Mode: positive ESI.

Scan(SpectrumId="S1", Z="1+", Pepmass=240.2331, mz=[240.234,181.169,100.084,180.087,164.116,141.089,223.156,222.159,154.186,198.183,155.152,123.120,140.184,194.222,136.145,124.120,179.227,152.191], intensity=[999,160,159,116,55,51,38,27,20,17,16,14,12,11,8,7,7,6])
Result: No confident match or formula. Retention 32.6 min.

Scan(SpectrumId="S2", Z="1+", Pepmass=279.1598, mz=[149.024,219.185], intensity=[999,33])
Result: Ion C16H23O4+, likely [M+H]+ of C16H22O4; structure open. Likely class: Benzene and substituted derivatives. Retention 28.0 min.
Peak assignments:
  149.024 C8H5O3+ (C8H18O lost)
Structure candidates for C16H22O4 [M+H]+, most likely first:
  Diisobutyl phthalate, CC(C)COC(=O)c1ccccc1C(=O)OCC(C)C 15%
  Octyl hydrogen phthalate, CCCCCCCCOC(=O)c1ccccc1C(=O)O 6%
  Dibutyl phthalate, CCCCOC(=O)c1ccccc1C(=O)OCCCC 5%
  other 74%

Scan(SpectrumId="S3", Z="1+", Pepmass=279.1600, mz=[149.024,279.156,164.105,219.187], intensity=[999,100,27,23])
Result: Ion C16H23O4+, likely [M+H]+ of C16H22O4; structure open. Likely class: Benzene and substituted derivatives. Retention 33.1 min.
Peak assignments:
  149.024 C8H5O3+ (C8H18O lost)
  279.156 C16H23O4+ (precursor)
Structure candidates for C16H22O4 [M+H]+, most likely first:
  Diisobutyl phthalate, CC(C)COC(=O)c1ccccc1C(=O)OCC(C)C 15%
  Octyl hydrogen phthalate, CCCCCCCCOC(=O)c1ccccc1C(=O)O 6%
  Dibutyl phthalate, CCCCOC(=O)c1ccccc1C(=O)OCCCC 6%
  other 73%

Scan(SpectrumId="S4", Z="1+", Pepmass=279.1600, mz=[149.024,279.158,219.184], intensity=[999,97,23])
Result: Ion C16H23O4+, likely [M+H]+ of C16H22O4; structure open. Likely class: Benzene and substituted derivatives. Retention 29.7 min.
Peak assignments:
  149.024 C8H5O3+ (C8H18O lost)
  279.158 C16H23O4+ (precursor)
Structure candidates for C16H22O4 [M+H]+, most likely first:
  Diisobutyl phthalate, CC(C)COC(=O)c1ccccc1C(=O)OCC(C)C 15%
  Octyl hydrogen phthalate, CCCCCCCCOC(=O)c1ccccc1C(=O)O 6%
  Dibutyl phthalate, CCCCOC(=O)c1ccccc1C(=O)OCCCC 6%
  other 73%

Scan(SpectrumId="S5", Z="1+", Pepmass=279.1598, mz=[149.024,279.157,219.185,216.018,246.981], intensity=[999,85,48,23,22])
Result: Ion C16H23O4+, likely [M+H]+ of C16H22O4; structure open. Likely class: Benzene and substituted derivatives. Retention 29.3 min.
Peak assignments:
  149.024 C8H5O3+ (C8H18O lost)
  279.157 C16H23O4+ (precursor)
Structure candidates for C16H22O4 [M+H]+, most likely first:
  Diisobutyl phthalate, CC(C)COC(=O)c1ccccc1C(=O)OCC(C)C 15%
  Dibutyl phthalate, CCCCOC(=O)c1ccccc1C(=O)OCCCC 6%
  Octyl hydrogen phthalate, CCCCCCCCOC(=O)c1ccccc1C(=O)O 5%
  other 74%

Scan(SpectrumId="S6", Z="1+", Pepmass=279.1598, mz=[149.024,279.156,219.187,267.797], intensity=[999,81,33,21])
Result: Ion C16H23O4+, likely [M+H]+ of C16H22O4; structure open. Likely class: Benzene and substituted derivatives. Retention 30.3 min.
Peak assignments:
  149.024 C8H5O3+ (C8H18O lost)
  279.156 C16H23O4+ (precursor)
Structure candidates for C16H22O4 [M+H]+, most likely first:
  Diisobutyl phthalate, CC(C)COC(=O)c1ccccc1C(=O)OCC(C)C 15%
  Octyl hydrogen phthalate, CCCCCCCCOC(=O)c1ccccc1C(=O)O 6%
  Dibutyl phthalate, CCCCOC(=O)c1ccccc1C(=O)OCCCC 6%
  other 73%

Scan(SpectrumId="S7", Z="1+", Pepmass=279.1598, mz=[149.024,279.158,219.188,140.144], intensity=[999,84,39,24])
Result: Ion C16H23O4+, likely [M+H]+ of C16H22O4; structure open. Likely class: Benzene and substituted derivatives. Retention 25.8 min.
Peak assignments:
  149.024 C8H5O3+ (C8H18O lost)
  279.158 C16H23O4+ (precursor)
Structure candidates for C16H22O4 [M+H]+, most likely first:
  Diisobutyl phthalate, CC(C)COC(=O)c1ccccc1C(=O)OCC(C)C 15%
  Octyl hydrogen phthalate, CCCCCCCCOC(=O)c1ccccc1C(=O)O 6%
  Dibutyl phthalate, CCCCOC(=O)c1ccccc1C(=O)OCCCC 6%
  other 73%

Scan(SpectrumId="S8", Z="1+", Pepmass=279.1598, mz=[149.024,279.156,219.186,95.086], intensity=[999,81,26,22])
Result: Ion C16H23O4+, likely [M+H]+ of C16H22O4; structure open. Likely class: Benzene and substituted derivatives. Retention 27.8 min.
Peak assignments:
  149.024 C8H5O3+ (C8H18O lost)
Structure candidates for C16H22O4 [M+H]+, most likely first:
  Dibutyl phthalate, CCCCOC(=O)c1ccccc1C(=O)OCCCC 29%
  Diisobutyl phthalate, CC(C)COC(=O)c1ccccc1C(=O)OCC(C)C 7%
  Octyl hydrogen phthalate, CCCCCCCCOC(=O)c1ccccc1C(=O)O 6%
  other 58%

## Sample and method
Mass spectrometer: LTQ Velos ETD
Sample metadata: run type: blank; method: lipidomics LC-MS/MS positive mode
Title: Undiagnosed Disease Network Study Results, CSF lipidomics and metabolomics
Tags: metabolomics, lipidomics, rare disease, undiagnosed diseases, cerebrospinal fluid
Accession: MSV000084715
